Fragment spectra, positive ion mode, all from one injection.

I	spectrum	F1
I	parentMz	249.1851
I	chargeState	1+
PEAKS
59.0500/106
79.0549/116
115.0757/134
118.0780/1660 C9H10+•
133.1013/374
150.0676/1429 C9H10O2+•
160.1248/1108 C12H16+•
161.0961/10000 C11H13O+
162.0995/269
176.1197/2056 C12H16O+•
193.1224/151
249.1850/1178 C16H25O2+ precursor
ID: Ion formula C16H25O2+; adduct and structure open. Confidence 0.98. RT = 1534 s

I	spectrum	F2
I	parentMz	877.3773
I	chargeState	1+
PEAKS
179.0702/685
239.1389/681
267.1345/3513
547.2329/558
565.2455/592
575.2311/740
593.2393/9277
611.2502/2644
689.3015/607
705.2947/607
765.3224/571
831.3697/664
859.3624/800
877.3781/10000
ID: Not annotated. RT = 1618 s

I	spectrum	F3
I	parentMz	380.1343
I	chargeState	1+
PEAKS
141.0547/1221 C7H9O3+
179.0704/995 C10H11O3+
193.0496/1617 C10H9O4+
257.0808/3926 C15H13O4+
259.0602/1619 C14H11O5+
277.0706/8354 C14H13O6+
285.0756/1836
299.0913/1100
303.0863/1648 C16H15O6+
317.1021/948 C17H17O6+
327.0865/2330 C18H15O6+
345.0969/5146 C18H17O7+
361.1545/1316
363.1073/10000 C18H19O8+
ID: Likely formula C18H18O8 ([M+NH4]+, ion C18H22NO8+). Confidence 0.99. RT = 1559 s

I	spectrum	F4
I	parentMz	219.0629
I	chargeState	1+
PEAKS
57.0708/352 C4H9+
71.0499/158 C4H7O+
83.0862/365 C6H11+
89.0603/2009 C4H9O2+
101.0966/759
107.0707/538
145.1225/260
163.1119/154
163.1329/224
191.0703/164
201.1024/154
201.1123/155
201.1638/252
219.0630/10000 C10H12NaO4+ precursor
ID: Likely formula C10H12O4 ([M+Na]+, ion C10H12NaO4+). Confidence 0.94. RT = 1569 s.
Candidates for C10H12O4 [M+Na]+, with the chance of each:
- Cantharidin, CC12C(=O)OC(=O)C1(C)C1CCC2O1, p=0.35
- something else, p=0.65

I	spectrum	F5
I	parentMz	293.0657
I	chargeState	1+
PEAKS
95.0497/1426 C6H7O+
96.0575/3242
111.0444/1360 C6H7O2+
123.0443/2195 C7H7O2+
127.0392/1265 C6H7O3+
139.0391/3284 C7H7O3+
140.0469/1647 C7H8O3+•
141.0547/10000 C7H9O3+
155.0340/3718 C7H7O4+
219.0653/2025 C12H11O4+
231.0654/1090 C13H11O4+
247.0602/6177 C13H11O5+
275.0548/3958
293.0660/1721 C14H13O7+ precursor
ID: Likely formula C14H12O7 ([M+H]+, ion C14H13O7+). Confidence 0.92. RT = 1657 s

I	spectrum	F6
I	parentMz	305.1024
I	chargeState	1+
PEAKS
69.0706/447 C5H9+
111.1172/2993
112.1205/324
151.0754/4053 C9H11O2+
167.0703/304
179.0704/1227 C10H11O3+
199.1694/514
203.0703/6172 C12H11O3+
240.9793/703
258.9899/661
265.0706/288
287.0913/10000 C16H15O5+
288.0948/629
305.1017/376 C16H17O6+ precursor
ID: Likely formula C16H16O6 ([M+H]+, ion C16H17O6+). Confidence 0.99. RT = 1590 s

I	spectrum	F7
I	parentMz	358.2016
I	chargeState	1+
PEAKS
71.0863/668 C5H11+
87.0447/761 C4H7O2+
91.0548/7251 C7H7+
115.0393/4370 C5H7O3+
133.0497/1466 C5H9O4+
149.0235/5894 C8H5O3+
162.0993/636
178.0944/859
179.0704/10000 C10H11O3+
180.0737/1793
195.0654/1499 C10H11O4+
205.0861/753 C12H13O3+
249.1850/1465 C16H25O2+
250.1883/4370
ID: Likely formula C21H24O4 ([M+NH4]+, ion C21H28NO4+). Confidence 0.93. RT = 1548 s

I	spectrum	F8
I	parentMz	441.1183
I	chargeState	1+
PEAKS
165.0546/1371 C9H9O3+
231.0651/1851 C13H11O4+
259.0601/5894 C14H11O5+
273.0756/1027
276.0583/1185
349.1071/1135 C21H17O5+
353.1018/1176
377.1020/1378 C22H17O6+
381.0968/2861 C21H17O7+
395.1124/2812
399.1071/1230
405.0965/1010
423.1074/10000 C23H19O8+
441.1178/8804 C23H21O9+ precursor
ID: Likely formula C23H20O9 ([M+H]+, ion C23H21O9+). Confidence 0.92. RT = 1646 s

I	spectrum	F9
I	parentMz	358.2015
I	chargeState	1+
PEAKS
87.0447/1295 C4H7O2+
89.0603/1531
91.0548/10000 C7H7+
115.0394/5181 C5H7O3+
133.0497/1772 C5H9O4+
141.0547/1272 C7H9O3+
149.0235/8628 C8H5O3+
165.0548/1910 C9H9O3+
179.0704/6147 C10H11O3+
181.0497/1882 C9H9O4+
195.0653/3828 C10H11O4+
249.1848/1609 C16H25O2+
250.1884/5786
291.0500/3149
ID: Likely formula C21H24O4 ([M+NH4]+, ion C21H28NO4+). Confidence 0.92. RT = 1598 s

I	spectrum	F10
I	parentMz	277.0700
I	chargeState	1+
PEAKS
124.0522/2908 C7H8O2+•
125.0236/2908 C6H5O3+
125.0599/5107 C7H9O2+
129.0185/284
133.0497/324
139.0391/1046 C7H7O3+
153.0184/644 C7H5O4+
157.0496/10000 C7H9O4+
185.0447/194
203.0915/407
231.0653/272
249.0759/522 C13H13O5+
259.0602/195
277.0713/917 C14H13O6+ precursor
ID: Tentative composition C14H13O6+. Confidence 0.53. RT = 1645 s

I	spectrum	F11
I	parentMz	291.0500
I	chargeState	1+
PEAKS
109.0288/3606 C6H5O2+
113.0601/1733
125.0235/10000 C6H5O3+
127.0392/2201 C6H7O3+
141.0547/2527
153.0547/2588
179.0703/3284
189.0911/1702
231.1017/2686
235.0602/2405 C12H11O5+
245.0445/5078 C13H9O5+
263.0550/2998 C13H11O6+
273.0393/4824 C14H9O6+
291.0499/8774 C14H11O7+ precursor
ID: Likely formula C14H10O7 ([M+H]+, ion C14H11O7+). Confidence 0.97. RT = 1627 s.
Candidates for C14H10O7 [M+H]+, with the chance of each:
- 3-(5-formyl-2,3-dihydroxyphenoxy)-4,5-dihydroxybenzaldehyde, O=Cc1cc(O)c(O)c(Oc2cc(C=O)cc(O)c2O)c1, p=0.34
- something else, p=0.66

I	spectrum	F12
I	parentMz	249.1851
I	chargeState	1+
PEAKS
79.0549/133
118.0780/1663 C9H10+•
133.1013/417 C10H13+
150.0677/1443 C9H10O2+•
151.0390/142
160.1248/1119 C12H16+•
161.0961/10000 C11H13O+
162.0994/231
176.1197/1915 C12H16O+•
193.1225/164
203.0704/131
206.0814/203
231.0652/200
249.1850/1017 C16H25O2+ precursor
ID: Ion formula C16H25O2+; adduct and structure open. Confidence 0.98. RT = 1649 s

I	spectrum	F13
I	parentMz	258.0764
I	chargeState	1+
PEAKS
132.0446/8374 C8H6NO+
146.0601/10000 C9H8NO+
170.0600/466 C11H8NO+
174.0551/2786 C10H8NO2+
184.0759/1421 C12H10NO+
188.0707/8135 C11H10NO2+
190.0863/1708
198.0551/6177 C12H8NO2+
212.0707/2078 C13H10NO2+
214.0864/691 C13H12NO2+
216.0656/8892 C12H10NO3+
231.0653/405 C13H11O4+
240.0656/2651 C14H10NO3+
258.0760/2900 C14H12NO4+ precursor
ID: Likely formula C14H11NO4 ([M+H]+, ion C14H12NO4+). Confidence 0.85. RT = 1582 s

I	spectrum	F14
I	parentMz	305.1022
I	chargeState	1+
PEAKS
111.1172/1243
151.0754/3962 C9H11O2+
167.0704/493 C9H11O3+
179.0704/1034 C10H11O3+
203.0703/6187 C12H11O3+
204.0737/242
240.9793/1626
258.9900/1661
259.0966/302
263.9953/481
287.0579/401
287.0913/10000 C16H15O5+
288.0948/576
305.1022/324 C16H17O6+ precursor
ID: Likely formula C16H16O6 ([M+H]+, ion C16H17O6+). Confidence 0.99. RT = 1656 s

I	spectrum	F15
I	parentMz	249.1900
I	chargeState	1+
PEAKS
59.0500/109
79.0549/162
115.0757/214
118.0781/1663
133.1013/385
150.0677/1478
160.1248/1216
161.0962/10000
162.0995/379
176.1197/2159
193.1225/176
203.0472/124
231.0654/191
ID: No confident match or formula. RT = 1599 s

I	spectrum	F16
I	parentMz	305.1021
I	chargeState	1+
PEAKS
111.1172/1431
151.0754/4023 C9H11O2+
167.0703/545 C9H11O3+
179.0704/1050 C10H11O3+
203.0703/6128 C12H11O3+
204.0737/278
240.9793/1592
258.9900/1656
263.9954/525
265.0707/240
287.0563/248
287.0913/10000 C16H15O5+
288.0947/672
305.1025/364 C16H17O6+ precursor
ID: Likely formula C16H16O6 ([M+H]+, ion C16H17O6+). Confidence 0.99. RT = 1639 s

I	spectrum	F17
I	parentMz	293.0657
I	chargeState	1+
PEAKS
95.0497/1567 C6H7O+
96.0575/3215
101.0602/2034
123.0443/2460 C7H7O2+
139.0391/3447 C7H7O3+
140.0469/1874 C7H8O3+•
141.0547/10000 C7H9O3+
155.0340/3533 C7H7O4+
157.0497/1378 C7H9O4+
219.0652/2642 C12H11O4+
247.0603/5532 C13H11O5+
275.0376/2054
275.0550/3999 C14H11O6+
293.0657/2065 C14H13O7+ precursor
ID: Likely formula C14H12O7 ([M+H]+, ion C14H13O7+). Confidence 0.92. RT = 1625 s

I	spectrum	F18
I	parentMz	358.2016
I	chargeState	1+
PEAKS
87.0447/1166 C4H7O2+
91.0548/9673 C7H7+
115.0394/5557 C5H7O3+
133.0497/1930 C5H9O4+
149.0235/7705 C8H5O3+
165.0548/1073 C9H9O3+
179.0704/10000 C10H11O3+
180.0737/1763
181.0497/1234 C9H9O4+
195.0654/2759 C10H11O4+
205.0861/1328 C12H13O3+
249.1849/1571 C16H25O2+
250.1884/5557
291.0499/1720
ID: Likely formula C21H24O4 ([M+NH4]+, ion C21H28NO4+). Confidence 0.93. RT = 1582 s

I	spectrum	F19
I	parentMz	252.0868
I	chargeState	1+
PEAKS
59.0499/962 C3H7O+
117.0913/322
120.0572/1715 C8H8O+•
136.0618/873 C4H10NO4+
149.0233/1918 C8H5O3+
150.0267/247
152.0468/1544 C8H8O3+•
163.0753/527 C10H11O2+
177.0546/596 C10H9O3+
178.0989/284
206.0811/10000 C11H12NO3+
207.0845/268
229.0286/320
252.0865/2166 C12H14NO5+ precursor
ID: Likely formula C12H13NO5 ([M+H]+, ion C12H14NO5+). Confidence 0.81. RT = 1658 s

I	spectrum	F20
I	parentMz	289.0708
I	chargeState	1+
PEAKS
119.0859/628
179.0340/695 C9H7O4+
203.0705/565 C12H11O3+
224.9659/477
227.0703/5171 C14H11O3+
227.2006/443
231.0653/1710 C13H11O4+
243.0653/10000 C14H11O4+
244.0688/461
245.0809/3259 C14H13O4+
259.0603/456 C14H11O5+
261.0758/462 C14H13O5+
271.0602/5269 C15H11O5+
289.0706/3254 C15H13O6+ precursor
ID: Ion formula C15H13O6+; adduct and structure open. Confidence 1.00. RT = 1542 s

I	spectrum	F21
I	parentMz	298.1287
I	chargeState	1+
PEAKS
123.0443/236
125.0599/757 C7H9O2+
139.0391/217
141.0547/591 C7H9O3+
151.0391/317
179.0704/149
195.0652/169
217.0860/339
235.0965/4507 C13H15O4+
236.0999/158
263.0914/1748 C14H15O5+
281.0521/121
281.1019/10000 C14H17O6+
282.1054/337
ID: Likely formula C14H16O6 ([M+NH4]+, ion C14H20NO6+). Confidence 1.00. RT = 1636 s

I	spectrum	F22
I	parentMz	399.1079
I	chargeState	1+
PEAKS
125.0600/10000 C7H9O2+
139.0391/7417 C7H7O3+
191.0704/5293 C11H11O3+
219.0653/8369 C12H11O4+
229.0497/7007 C13H9O4+
233.0810/7202 C13H13O4+
247.0603/5229 C13H11O5+
248.0681/4604 C13H12O5+•
257.0445/6831 C14H9O5+
261.0758/4612 C14H13O5+
275.0550/9395 C14H11O6+
353.1021/4138 C20H17O6+
371.1126/5845 C20H19O7+
399.1072/4712 C21H19O8+ precursor
ID: Ion formula C21H19O8+; adduct and structure open. Confidence 0.99. RT = 1601 s

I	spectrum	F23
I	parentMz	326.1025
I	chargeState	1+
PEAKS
98.9846/518
148.0393/1691 C8H6NO2+
149.0235/159
150.0268/127
155.0339/162
174.9923/238
178.0625/1388 C10H10O3+•
179.0703/10000 C10H11O3+
180.0737/347
261.0759/237
295.0576/193
298.1073/654 C17H16NO4+
308.0919/228
326.1022/115 C18H16NO5+ precursor
ID: Likely formula C18H15NO5 ([M+H]+, ion C18H16NO5+). Confidence 0.75. RT = 1656 s

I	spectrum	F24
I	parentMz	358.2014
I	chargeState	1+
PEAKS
71.0863/828 C5H11+
87.0447/838 C4H7O2+
91.0548/7363 C7H7+
115.0394/5156 C5H7O3+
133.0497/1826 C5H9O4+
149.0235/6899 C8H5O3+
178.0947/760
179.0704/10000 C10H11O3+
180.0738/1641
195.0653/2073 C10H11O4+
205.0860/905 C12H13O3+
249.1851/1239 C16H25O2+
250.1884/4548
291.0502/781
ID: Likely formula C21H24O4 ([M+NH4]+, ion C21H28NO4+). Confidence 0.93. RT = 1565 s

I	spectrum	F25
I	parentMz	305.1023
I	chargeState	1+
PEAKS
69.0707/414 C5H9+
111.1172/2502
151.0755/4097 C9H11O2+
167.0704/476 C9H11O3+
179.0704/1150 C10H11O3+
199.1694/461
203.0703/6279 C12H11O3+
240.9794/1185
258.9900/1225
263.9953/428
265.0707/287
287.0914/10000 C16H15O5+
288.0949/558
305.1019/354 C16H17O6+ precursor
ID: Likely formula C16H16O6 ([M+H]+, ion C16H17O6+). Confidence 0.99. RT = 1606 s

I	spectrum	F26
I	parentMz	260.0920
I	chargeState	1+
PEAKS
110.0604/663 C6H8NO+
122.0603/5684 C7H8NO+
123.0444/657 C7H7O2+
138.0550/2751 C7H8NO2+
139.0391/1372 C7H7O3+
151.0391/6470 C8H7O3+
215.0703/1505 C13H11O3+
217.0860/583 C13H13O3+
219.0631/1155
232.0968/1009 C13H14NO3+
233.0809/10000 C13H13O4+
242.0812/4670 C14H12NO3+
243.0653/2764 C14H11O4+
260.0914/6826 C14H14NO4+ precursor
ID: Ion formula C14H14NO4+; adduct and structure open. Confidence 1.00. RT = 1654 s

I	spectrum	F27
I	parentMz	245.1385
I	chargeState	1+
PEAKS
70.0659/1364
83.0498/438 C5H7O+
95.0860/533 C7H11+
101.0602/1772 C5H9O2+
111.0444/3786 C6H7O2+
120.0811/1390
129.0548/4684 C6H9O3+
147.0652/1789 C6H11O4+
169.0859/2259 C9H13O3+
179.0706/458 C10H11O3+
187.0965/3891 C9H15O4+
227.0703/1434
227.1279/515 C12H19O4+
245.1385/10000 C12H21O5+ precursor
ID: Ion C12H21O5+; neutral C12H20O5, RDBE 3; structure open. RT = 1603 s

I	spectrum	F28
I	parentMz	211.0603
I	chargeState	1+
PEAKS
105.0339/997 C7H5O+
123.0443/2759 C7H7O2+
137.0598/766 C8H9O2+
149.0598/2069 C9H9O2+
151.0390/1166 C8H7O3+
152.0470/557
155.0702/557 C8H11O3+
165.0547/1183 C9H9O3+
169.0496/1144 C8H9O4+
183.0652/567 C9H11O4+
192.0655/1317
193.0496/10000 C10H9O4+
196.0367/562
211.0601/9531 C10H11O5+ precursor
ID: Likely formula C10H10O5 ([M+H]+, ion C10H11O5+). Confidence 0.96. RT = 1607 s

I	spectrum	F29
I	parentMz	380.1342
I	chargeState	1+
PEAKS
141.0547/882 C7H9O3+
179.0706/1460 C10H11O3+
193.0499/1661 C10H9O4+
205.0495/840 C11H9O4+
257.0808/2751 C15H13O4+
259.0601/10000 C14H11O5+
277.0707/9478 C14H13O6+
285.0758/2177 C16H13O5+
303.0865/1191 C16H15O6+
327.0864/1952 C18H15O6+
345.0969/5010 C18H17O7+
361.1546/2546
362.1585/1015
363.1074/7881 C18H19O8+
ID: Ion formula C18H22NO8+; adduct and structure open. Confidence 1.00. RT = 1592 s

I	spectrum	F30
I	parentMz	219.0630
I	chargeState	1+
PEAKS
55.0551/166 C4H7+
57.0708/318 C4H9+
83.0863/278 C6H11+
87.0447/505 C4H7O2+
89.0603/1600 C4H9O2+
101.0966/489
107.0707/342
145.1224/191
163.1330/137
179.0708/167 C10H11O3+
191.0704/230
201.1024/383
201.1641/182
219.0630/10000 C10H12NaO4+ precursor
ID: Likely formula C10H12O4 ([M+Na]+, ion C10H12NaO4+). Confidence 0.93. RT = 1536 s.
Candidates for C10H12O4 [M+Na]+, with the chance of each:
- Cantharidin, CC12C(=O)OC(=O)C1(C)C1CCC2O1, p=0.34
- something else, p=0.66

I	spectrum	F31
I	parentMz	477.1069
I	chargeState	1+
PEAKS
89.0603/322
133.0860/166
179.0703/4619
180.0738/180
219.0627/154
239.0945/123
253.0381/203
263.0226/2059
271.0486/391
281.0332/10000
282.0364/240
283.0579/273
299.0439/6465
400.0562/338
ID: No confident match or formula. RT = 1552 s

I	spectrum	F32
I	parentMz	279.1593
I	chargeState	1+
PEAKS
57.0707/1028 C4H9+
149.0233/10000 C8H5O3+
150.0267/218
157.0497/245
158.0530/309
167.0340/297
233.0809/3950
234.0842/910
261.0758/2269
262.0792/656
ID: Likely formula C16H22O4 ([M+H]+, ion C16H23O4+). Confidence 0.96. RT = 1545 s.
Candidates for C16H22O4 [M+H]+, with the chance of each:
- Diisobutyl phthalate, CC(C)COC(=O)c1ccccc1C(=O)OCC(C)C, p=0.30
- Dibutyl phthalate, CCCCOC(=O)c1ccccc1C(=O)OCCCC, p=0.11
- Octyl hydrogen phthalate, CCCCCCCCOC(=O)c1ccccc1C(=O)O, p=0.06
- something else, p=0.53

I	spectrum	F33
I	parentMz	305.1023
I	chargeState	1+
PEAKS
69.0707/549 C5H9+
109.0263/334
111.1172/3469
112.1205/331
151.0754/4067 C9H11O2+
179.0704/1334 C10H11O3+
199.1694/534
203.0703/6045 C12H11O3+
240.9794/684
258.9899/712
265.0705/258
287.0913/10000 C16H15O5+
288.0949/514
305.1016/349 C16H17O6+ precursor
ID: Likely formula C16H16O6 ([M+H]+, ion C16H17O6+). Confidence 0.99. RT = 1574 s

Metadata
Source: Aspergillus nidulans
Acquired on: Q Exactive
Preparation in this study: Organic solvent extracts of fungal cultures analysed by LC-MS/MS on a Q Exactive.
Strain: FGSC A4
Genotype: rpdA knockdown
Extract: organic solvent extract
Dataset: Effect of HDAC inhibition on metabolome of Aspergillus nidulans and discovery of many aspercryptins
